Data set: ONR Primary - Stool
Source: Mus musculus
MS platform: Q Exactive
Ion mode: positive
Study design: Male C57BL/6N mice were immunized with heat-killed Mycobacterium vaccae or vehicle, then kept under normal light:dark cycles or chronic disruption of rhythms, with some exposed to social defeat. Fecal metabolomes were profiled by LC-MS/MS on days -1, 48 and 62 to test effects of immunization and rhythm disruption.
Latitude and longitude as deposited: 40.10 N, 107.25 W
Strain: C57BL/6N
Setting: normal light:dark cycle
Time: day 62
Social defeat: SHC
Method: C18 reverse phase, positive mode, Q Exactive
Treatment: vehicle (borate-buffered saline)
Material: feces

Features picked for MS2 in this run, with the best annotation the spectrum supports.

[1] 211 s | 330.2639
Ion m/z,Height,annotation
330.2641,999,C18H36NO4+ precursor
312.2529,551,C18H34NO3+ (loss of H2O)
294.2425,306,C18H32NO2+ (loss of 2 H2O)
69.0702,79,C5H9+
121.1015,77,C9H13+
67.0547,77,C5H7+
93.0699,66,C7H9+
95.0857,65,C7H11+
107.0860,37,C8H11+
81.0701,36,C6H9+
Interpretation: Ion C18H36NO4+, likely [M+H]+ of C18H35NO4; structure open.

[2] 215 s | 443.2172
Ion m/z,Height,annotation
177.0548,999,C10H9O3+
145.0284,281,C9H5O2+
267.1711,276,C14H23N2O3+
72.0812,85,C4H10N+
250.1450,52,C14H20NO3+
178.0582,36,
70.0660,24,
130.1058,22,
69.0554,21,
74.9128,21,
Interpretation: The ion is C24H31N2O6+. Likely class: Cinnamic acids and derivatives.

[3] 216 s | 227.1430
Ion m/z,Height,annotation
227.1432,999,C16H19O+ precursor
209.1325,297,C16H17+ (loss of H2O)
157.1015,228,C12H13+ (loss of C4H6O)
183.1167,197,C14H15+ (loss of C2H4O)
185.1324,166,C14H17+ (loss of C2H2O)
171.1170,163,C13H15+ (loss of C3H4O)
185.0960,160,C13H13O+ (loss of C3H6)
155.0856,120,C12H11+ (loss of C4H8O)
194.1089,112,C15H14+•
143.0856,69,C11H11+ (loss of C5H8O)
Interpretation: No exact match. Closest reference: Dehydrocostus lactone, C=C1C(=O)OC2C1CCC(=C)C1CCC(=C)C12 ([M+H-H2O]+ 213.1274), shifted by +14.0157 (+CH2). Ion formula C16H19O+. Reads as one more CH2 (methylated form or homolog). The formula is firmer than the structure.

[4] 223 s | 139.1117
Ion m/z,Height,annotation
139.1118,999,C9H15O+ precursor
93.0700,570,C7H9+ (loss of C2H6O)
56.9654,474,
74.0968,464,
95.0858,394,C7H11+ (loss of C2H4O)
69.0702,340,C5H9+ (loss of C4H6O)
83.0494,313,C5H7O+ (loss of C4H8)
116.9722,253,
81.0702,208,C6H9+ (loss of C3H6O)
97.0651,199,C6H9O+ (loss of C3H6)
Interpretation: The ion is C9H15O+.
Possible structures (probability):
- Trans,cis-2,6-Nonadienal, CCC=CCCC=CC=O as [M+H]+ 5%
- 4-Hydroxynonenal, CCCCCC(O)C=CC=O as [M+H-H2O]+ 5%
- 2-prop-2-enylcyclohexan-1-one, C=CCC1CCCCC1=O as [M+H]+ 3%
- other 87%

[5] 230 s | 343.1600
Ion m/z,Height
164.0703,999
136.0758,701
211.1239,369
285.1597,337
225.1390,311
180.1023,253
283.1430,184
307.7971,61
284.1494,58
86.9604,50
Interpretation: Not annotated.

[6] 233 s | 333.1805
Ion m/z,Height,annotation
257.1649,999,C16H21N2O+ (loss of C2H4O3)
333.1793,500,C18H25N2O4+ precursor
301.1548,233,C17H21N2O3+ (loss of CH4O)
302.1620,147,C17H22N2O3+•
162.0914,84,C10H12NO+
245.1286,57,C14H17N2O2+ (loss of C4H8O2)
243.1496,46,C15H19N2O+ (loss of C3H6O3)
241.1345,42,C15H17N2O+ (loss of C3H8O3)
120.0809,33,
258.1687,27,
Interpretation: Ion C18H25N2O4+, likely [M+H]+ of C18H24N2O4; structure open.

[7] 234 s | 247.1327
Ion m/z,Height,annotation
205.0861,999,C12H13O3+ (loss of C3H6)
247.1330,360,C15H19O3+ precursor
229.0515,113,
161.0963,96,C11H13O+ (loss of C4H6O2)
181.0501,86,
219.1008,62,
187.0756,57,C12H11O2+ (loss of C3H8O)
163.0392,47,C9H7O3+ (loss of C6H12)
229.1222,46,C15H17O2+ (loss of H2O)
206.0896,41,
Interpretation: The ion is C15H19O3+.

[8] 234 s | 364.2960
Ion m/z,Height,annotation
364.2961,999,C21H38N3O2+ precursor
335.2699,400,C20H35N2O2+ (loss of CH3N)
347.2686,229,C21H35N2O2+ (loss of NH3)
329.2588,172,C21H33N2O+ (loss of H2O + NH3)
95.0605,151,C5H7N2+
317.2596,129,C20H33N2O+ (loss of CH5NO)
328.2724,40,
276.7533,34,
103.9354,30,
83.0609,24,C4H7N2+
Interpretation: The ion is C21H38N3O2+.

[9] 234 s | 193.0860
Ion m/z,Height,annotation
193.0865,999,C11H13O3+ precursor
107.0492,608,C7H7O+ (loss of C4H6O2)
151.0392,419,C8H7O3+ (loss of C3H6)
175.0760,340,C11H11O2+ (loss of H2O)
135.0443,280,C8H7O2+ (loss of C3H6O)
147.1171,258,
133.1010,246,
105.0701,132,C8H9+ (loss of C3H4O3)
149.0964,131,C10H13O+ (loss of CO2)
55.0548,127,C4H7+
Interpretation: The ion is C11H13O3+.

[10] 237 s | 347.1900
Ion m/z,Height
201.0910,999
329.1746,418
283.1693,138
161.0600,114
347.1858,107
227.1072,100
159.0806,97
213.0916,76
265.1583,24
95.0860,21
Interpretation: Unknown.

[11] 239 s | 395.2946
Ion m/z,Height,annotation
395.2949,999,C27H39O2+ precursor
377.2834,347,C27H37O+ (loss of H2O)
95.0493,118,C6H7O+
123.0805,108,C8H11O+
108.8734,105,
109.1012,98,C8H13+
237.1639,92,C18H21+
308.9479,91,
121.1012,88,C9H13+
67.0549,85,C5H7+
Interpretation: Best ion formula, uncertain: C27H39O2+.

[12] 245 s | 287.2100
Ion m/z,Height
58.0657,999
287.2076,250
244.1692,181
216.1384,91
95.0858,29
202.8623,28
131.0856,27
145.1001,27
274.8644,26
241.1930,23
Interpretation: Unassigned.

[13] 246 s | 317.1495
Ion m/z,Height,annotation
257.1286,999,C15H17N2O2+ (loss of C2H4O2)
285.1230,889,C16H17N2O3+ (loss of CH4O)
243.1131,162,C14H15N2O2+ (loss of C3H6O2)
229.1358,129,
257.1530,68,
317.1490,56,C17H21N2O4+ precursor
271.1700,51,
228.0884,47,
251.0049,45,
105.0705,41,C8H9+
Interpretation: Ion C17H21N2O4+, likely [M+H]+ of C17H20N2O4; structure open.

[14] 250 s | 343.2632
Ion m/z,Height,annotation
343.2645,999,C23H35O2+ precursor
325.2532,887,C23H33O+ (loss of H2O)
175.1483,779,C13H19+
213.1644,501,C16H21+
149.1330,372,C11H17+
199.1480,370,C15H19+
107.0858,361,C8H11+
307.2419,348,C23H31+ (loss of 2 H2O)
147.1170,283,C11H15+
161.1329,217,C12H17+
Interpretation: The ion is C23H35O2+.
Possible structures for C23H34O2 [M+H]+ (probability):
- CC12CCC(O)CC1CCC1C2CCC23CC4CC4C(=O)C2CCC13 23%
- CC12CCC(O)CC1=CCC1C2CCC2(C)C1CC1CCCC(=O)C12 7%
- C#CC1(O)CCC2(C)C(CCC3C2CCC2(C)C(C(C)=O)CCC32)C1 4%
- other 66%

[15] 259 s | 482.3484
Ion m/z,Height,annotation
429.3008,999,C27H41O4+ (loss of 2 H2O + NH3)
411.2902,266,C27H39O3+ (loss of H9NO3)
393.2797,162,C27H37O2+ (loss of H11NO4)
482.3523,93,C27H48NO6+ precursor
430.3029,72,
145.1017,49,C11H13+
95.0858,49,C7H11+
169.8902,46,
159.1161,43,C12H15+
228.8172,40,
Interpretation: Ion C27H48NO6+, likely [M+NH4]+ of C27H44O6; structure open. Likely class: Steroids and steroid derivatives.
Possible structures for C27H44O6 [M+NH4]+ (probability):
- Ecdysone, CC(C(O)CCC(C)(C)O)C1CCC2(O)C3=CC(=O)C4CC(O)C(O)CC4(C)C3CCC12C 13%
- CC(=CCCC(C)C1CCC2C3C(O)C(O)C4CC(O)CCC4(C)C3CC(O)C12C)C(=O)O 4%
- CC(CCCC(C)C1CCC2C3C(CCC12C)C1(C)CCC(O)(O)CC1=CC3(O)O)C(=O)O 3%
- other 80%

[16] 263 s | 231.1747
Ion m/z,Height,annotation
231.1744,999,C16H23O+ precursor
213.1635,654,C16H21+ (loss of H2O)
105.0698,537,C8H9+
119.0856,497,C9H11+
171.1174,380,C13H15+ (loss of C3H8O)
157.1011,260,C12H13+ (loss of C4H10O)
107.0854,189,C8H11+
145.1014,110,C11H13+ (loss of C5H10O)
185.1329,95,C14H17+ (loss of C2H6O)
81.0700,87,C6H9+
Interpretation: The ion is C16H23O+.

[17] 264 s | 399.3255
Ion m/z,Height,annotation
399.3254,999,C27H43O2+ precursor
381.3171,377,C27H41O+ (loss of H2O)
159.1172,300,C12H15+
145.1012,258,C11H13+
213.1638,224,C16H21+
95.0856,220,C7H11+
109.1013,218,C8H13+
81.0701,211,C6H9+
227.1795,189,C17H23+
119.0856,182,C9H11+
Interpretation: The ion is C27H43O2+. Likely class: Steroids and steroid derivatives.

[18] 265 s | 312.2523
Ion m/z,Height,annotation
312.2528,999,C18H34NO3+ precursor
294.2419,399,C18H32NO2+ (loss of H2O)
182.1183,230,C10H16NO2+
119.0858,145,C9H11+
81.0701,133,C6H9+
109.1012,127,C8H13+
154.1219,105,C9H16NO+
107.0858,72,C8H11+
95.0856,70,C7H11+
69.0703,69,C5H9+
Interpretation: Best ion formula, uncertain: C18H34NO3+.

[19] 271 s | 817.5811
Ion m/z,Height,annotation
355.2641,999,C24H35O2+
373.2767,410,
159.1171,240,C12H15+
337.2537,103,C24H33O+
322.8269,60,
429.8892,54,
161.1322,52,C12H17+
Interpretation: The ion is C48H81O10+. Likely class: Steroids and steroid derivatives.
Possible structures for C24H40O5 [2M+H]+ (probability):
- Muricholic acid, CC(CCC(=O)O)C1CCC2C3C(O)C(O)C4CC(O)CCC4(C)C3CCC12C 30%
- 3a,4b,7a-trihydroxy-5b-cholanoic acid, CC(CCC(=O)O)C1CCC2C3C(O)CC4C(O)C(O)CCC4(C)C3CCC12C 3%
- other 67%

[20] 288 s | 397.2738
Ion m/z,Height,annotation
159.1170,999,C12H15+
397.2726,595,C26H37O3+ precursor
173.1327,235,C13H17+
161.1325,182,C12H17+
131.0850,111,C10H11+
119.0856,102,C9H11+
145.1012,88,C11H13+
133.1012,84,C10H13+
107.0857,81,C8H11+
135.1167,79,C10H15+
Interpretation: Best ion formula, uncertain: C26H37O3+.

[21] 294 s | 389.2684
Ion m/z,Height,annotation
389.2688,999,C24H37O4+ precursor
353.2479,254,C24H33O2+ (loss of 2 H2O)
371.2584,165,C24H35O3+ (loss of H2O)
335.2370,144,C24H31O+ (loss of 3 H2O)
95.0856,124,C7H11+
159.1170,109,C12H15+
175.1119,104,C12H15O+
81.0701,91,C6H9+
157.1014,90,C12H13+
135.1168,84,C10H15+
Interpretation: The ion is C24H37O4+. Likely class: Steroids and steroid derivatives.

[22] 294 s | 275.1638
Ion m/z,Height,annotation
257.1536,999,C17H21O2+ (loss of H2O)
275.1641,689,C17H23O3+ precursor
211.1483,655,C16H19+ (loss of CH2O2 + H2O)
229.1591,642,C16H21O+ (loss of CH2O2)
187.1486,431,C14H19+ (loss of C3H4O3)
201.1645,409,C15H21+ (loss of C2H2O3)
185.1330,328,C14H17+ (loss of C3H6O3)
145.1015,240,C11H13+
169.1014,230,C13H13+
147.1171,172,C11H15+
Interpretation: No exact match. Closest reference: Haageanolide, C=C1C(=O)OC2C=C(C)CCC=C(C)C(O)CC12 ([M+H]+ 249.1485), shifted by +26.0157 (+C2H2). Formula C17H22O3, [M+H]+. Treat the relationship as a lead only.

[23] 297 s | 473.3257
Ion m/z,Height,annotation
149.0963,999,C10H13O+
187.1484,456,C14H19+
173.1330,399,C13H17+
159.1166,359,C12H15+
95.0857,355,C7H11+
119.0851,350,C9H11+
185.1328,345,C14H17+
175.1488,344,C13H19+
135.1169,304,C10H15+
161.1326,285,C12H17+
Interpretation: Ion C29H45O5+, likely [M+H]+ of C29H44O5; structure open.

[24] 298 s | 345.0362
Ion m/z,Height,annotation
345.0367,999,C16H13N2O3S2+ precursor
299.0302,685,C15H11N2OS2+ (loss of CH2O2)
258.0052,431,C13H8NOS2+ (loss of C3H5NO2)
241.0430,304,C13H9N2OS+
58.9957,66,C2H3S+
300.0341,65,
86.9900,35,C3H3OS+
148.0585,31,
152.0003,29,
73.1042,28,
Interpretation: Ion C16H13N2O3S2+, likely [M+H]+ of C16H12N2O3S2; structure open.
Possible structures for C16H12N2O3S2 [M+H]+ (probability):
- O=C(O)C1CSC(C2=NC3=CC(C=c4cc(O)ccc4=C3)S2)=N1 12%
- COc1ccc2c(ccc3nc(C4=NC(C(=O)O)CS4)sc32)c1 (in silico) 10%
- O=C(O)C1CSC(c2cc(O)c3c(c2)Sc2ccccc2N3)=N1 (in silico) 3%
- other 75%

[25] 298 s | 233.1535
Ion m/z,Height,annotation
233.1537,999,C15H21O2+ precursor
187.1483,820,C14H19+ (loss of CH2O2)
191.1181,578,
145.1013,479,C11H13+ (loss of C4H8O2)
119.0860,213,C9H11+
159.1173,210,C12H15+ (loss of C3H6O2)
192.1031,141,
175.9640,136,
189.1622,131,
81.0700,123,C6H9+
Interpretation: The ion is C15H21O2+.

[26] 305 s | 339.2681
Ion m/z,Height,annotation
321.2573,999,C24H33+ (loss of H2O)
95.0857,417,C7H11+
109.1015,379,C8H13+
251.1785,306,
159.1171,279,C12H15+
147.1172,268,C11H15+
107.0855,268,C8H11+
161.1321,242,C12H17+
93.0701,239,C7H9+
67.0545,226,C5H7+
Interpretation: The ion is C24H35O+.

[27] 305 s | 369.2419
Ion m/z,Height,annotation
369.2413,999,C24H33O3+ precursor
323.2383,718,C23H31O+ (loss of CH2O2)
351.2319,349,C24H31O2+ (loss of H2O)
145.1015,303,C11H13+
97.0650,249,C6H9O+
119.0856,224,C9H11+
155.0857,118,C12H11+
211.1487,117,C16H19+
183.1173,108,C14H15+
199.1488,105,C15H19+
Interpretation: The ion is C24H33O3+. Likely class: Steroids and steroid derivatives.

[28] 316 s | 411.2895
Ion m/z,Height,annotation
411.2883,999,C27H39O3+ precursor
159.1172,504,C12H15+
213.1640,449,C16H21+
145.1013,410,C11H13+
95.0857,407,C7H11+
253.1965,388,C19H25+
81.0701,334,C6H9+
105.0698,325,C8H9+
93.0700,313,C7H9+
119.0858,290,C9H11+
Interpretation: The ion is C27H39O3+.

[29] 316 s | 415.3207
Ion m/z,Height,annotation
415.3213,999,C27H43O3+ precursor
397.3090,825,C27H41O2+ (loss of H2O)
107.0857,590,C8H11+
303.2320,559,C20H31O2+
289.2162,490,C19H29O2+
159.1170,480,C12H15+
95.0855,426,C7H11+
161.1327,398,C12H17+
133.1012,377,C10H13+
119.0857,375,C9H11+
Interpretation: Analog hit: Latimerol | CC(CCCC(CO)CO)C1CCC2C3C(O)CC4CC(O)CCC4(C)C3CC(O)C12C | [M+H-2H2O]+ | delta -2.0157 | -H2. Ion formula C27H43O3+. Treat the relationship as a lead only.

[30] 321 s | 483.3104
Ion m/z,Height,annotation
159.1170,999,C12H15+
185.1323,572,C14H17+
187.1487,368,C14H19+
483.3094,364,C30H43O5+ precursor
95.0857,356,C7H11+
119.0858,350,C9H11+
161.1328,344,C12H17+
175.1483,336,C13H19+
173.1328,333,C13H17+
145.1012,309,C11H13+
Interpretation: The ion is C30H43O5+.

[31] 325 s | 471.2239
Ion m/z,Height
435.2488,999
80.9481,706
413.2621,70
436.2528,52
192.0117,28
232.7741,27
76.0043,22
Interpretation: Not annotated.

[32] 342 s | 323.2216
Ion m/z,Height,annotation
123.0441,999,C7H7O2+
305.2112,446,C19H29O3+ (loss of H2O)
277.2158,47,C18H29O2+ (loss of CH2O2)
163.0758,45,C10H11O2+
95.0856,42,C7H11+
124.0477,27,
111.0443,25,
137.0595,24,
69.0703,20,
177.0913,20,
Interpretation: Ion C19H31O4+, likely [M+H]+ of C19H30O4; structure open.
Possible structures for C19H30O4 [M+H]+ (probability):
- O=C(O)CCCCCCCCCCCCc1cc(O)cc(O)c1 (in silico) 17%
- other 83%

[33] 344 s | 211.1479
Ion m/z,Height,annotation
211.1483,999,C16H19+ precursor
169.1012,324,C13H13+ (loss of C3H6)
196.1246,213,C15H16+•
183.1168,126,C14H15+ (loss of C2H4)
155.0857,116,C12H11+ (loss of C4H8)
119.0854,69,C9H11+ (loss of C7H8)
181.1014,34,C14H13+ (loss of C2H6)
170.1074,31,
177.0855,30,
182.1089,26,
Interpretation: The ion is C16H19+.

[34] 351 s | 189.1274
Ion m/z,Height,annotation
189.1276,999,C13H17O+ precursor
147.1171,178,C11H15+ (loss of C2H2O)
133.1012,150,C10H13+ (loss of C3H4O)
174.1049,147,C12H14O+•
119.0860,88,C9H11+ (loss of C4H6O)
95.0852,64,C7H11+ (loss of C6H6O)
91.0547,50,C7H7+ (loss of C6H10O)
161.1332,49,C12H17+ (loss of CO)
112.0496,37,
89.8723,36,
Interpretation: The ion is C13H17O+.

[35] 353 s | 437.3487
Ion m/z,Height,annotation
437.3498,999,C24H45N4O3+ precursor
158.0924,351,C6H12N3O2+
70.0654,229,C4H8N+
175.1195,206,C6H15N4O2+
116.0707,185,C5H10NO2+
115.0865,65,C5H11N2O+
112.0872,56,C5H10N3+
378.3029,52,
277.2719,47,
354.8394,45,
Interpretation: Ion C24H45N4O3+, likely [M+H]+ of C24H44N4O3; structure open. Likely class: Carboxylic acids and derivatives.

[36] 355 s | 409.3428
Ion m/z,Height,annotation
84.0810,999,C5H10N+
409.3476,192,C24H45N2O3+ precursor
130.0866,121,C6H12NO2+
346.3114,80,C23H40NO+ (loss of CH5NO2)
147.1133,61,C6H15N2O2+
95.0860,20,
109.1013,19,
107.0855,17,
81.0699,16,
93.0702,16,
Interpretation: Ion C24H45N2O3+, likely [M+H]+ of C24H44N2O3; structure open.

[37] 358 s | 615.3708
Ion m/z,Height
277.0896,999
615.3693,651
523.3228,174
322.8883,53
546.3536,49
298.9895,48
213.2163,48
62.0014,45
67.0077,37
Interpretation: Unknown.

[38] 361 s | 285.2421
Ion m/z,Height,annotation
285.2428,999,C17H33O3+ precursor
57.0704,577,C4H9+
71.0859,459,C5H11+
95.0858,247,C7H11+
81.0700,119,C6H9+
85.1014,111,C6H13+
109.1011,95,C8H13+
209.7609,82,
67.0544,77,C5H7+
60.0447,75,
Interpretation: The ion is C17H33O3+. Likely class: Glycerolipids.
